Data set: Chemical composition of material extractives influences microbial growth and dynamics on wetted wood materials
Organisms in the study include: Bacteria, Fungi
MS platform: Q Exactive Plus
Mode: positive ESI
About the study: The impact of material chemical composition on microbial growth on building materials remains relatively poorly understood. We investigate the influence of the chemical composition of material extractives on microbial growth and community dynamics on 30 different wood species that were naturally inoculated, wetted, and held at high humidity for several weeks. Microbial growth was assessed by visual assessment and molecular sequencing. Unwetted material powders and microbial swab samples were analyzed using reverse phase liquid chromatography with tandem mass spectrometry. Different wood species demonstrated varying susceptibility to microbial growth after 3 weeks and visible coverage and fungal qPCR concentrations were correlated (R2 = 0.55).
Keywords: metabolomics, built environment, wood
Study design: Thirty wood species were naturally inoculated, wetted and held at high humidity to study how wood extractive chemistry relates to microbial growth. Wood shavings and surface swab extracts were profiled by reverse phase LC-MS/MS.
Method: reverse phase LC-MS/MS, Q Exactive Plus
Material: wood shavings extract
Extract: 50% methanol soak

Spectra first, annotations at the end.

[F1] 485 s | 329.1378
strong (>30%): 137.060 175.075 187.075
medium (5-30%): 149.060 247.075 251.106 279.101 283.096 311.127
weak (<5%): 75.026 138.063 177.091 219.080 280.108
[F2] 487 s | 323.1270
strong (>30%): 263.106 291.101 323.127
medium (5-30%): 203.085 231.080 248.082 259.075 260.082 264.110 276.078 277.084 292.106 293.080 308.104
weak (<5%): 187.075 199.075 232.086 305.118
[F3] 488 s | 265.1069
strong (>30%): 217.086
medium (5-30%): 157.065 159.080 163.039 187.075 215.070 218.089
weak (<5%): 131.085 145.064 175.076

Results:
F1 (329.1378): Composition C19H21O5+; not identified further. (p = 1.00).
Peak formulas, by exact mass: 311.127: C19H19O4+ loss of H2O; 283.096: C17H15O4+ loss of C2H6O; 279.101: C18H15O3+ loss of CH6O2; 251.106: C17H15O2+ loss of C2H6O3; 247.075: C17H11O2+ loss of C2H10O3; 187.075: C12H11O2+; 175.075: C11H11O2+; 149.060: C9H9O2+; 137.060: C8H9O2+
F2 (323.1270): Composition C20H19O4+; not identified further. (p = 1.00).
Peak formulas, by exact mass: 323.127: C20H19O4+ precursor; 305.118: C20H17O3+ loss of H2O; 293.080: C18H13O4+ loss of C2H6; 291.101: C19H15O3+ loss of CH4O; 263.106: C18H15O2+ loss of C2H4O2; 259.075: C18H11O2+ loss of C2H8O2; 231.080: C17H11O+ loss of C3H8O3; 203.085: C16H11+; 199.075: C13H11O2+
F3 (265.1069): Composition C14H17O5+; not identified further.
Peak formulas, by exact mass: 217.086: C13H13O3+ loss of CH4O2; 215.070: C13H11O3+ loss of CH6O2; 187.075: C12H11O2+ loss of C2H6O3; 163.039: C9H7O3+; 159.080: C11H11O+; 157.065: C11H9O+; 131.085: C10H11+
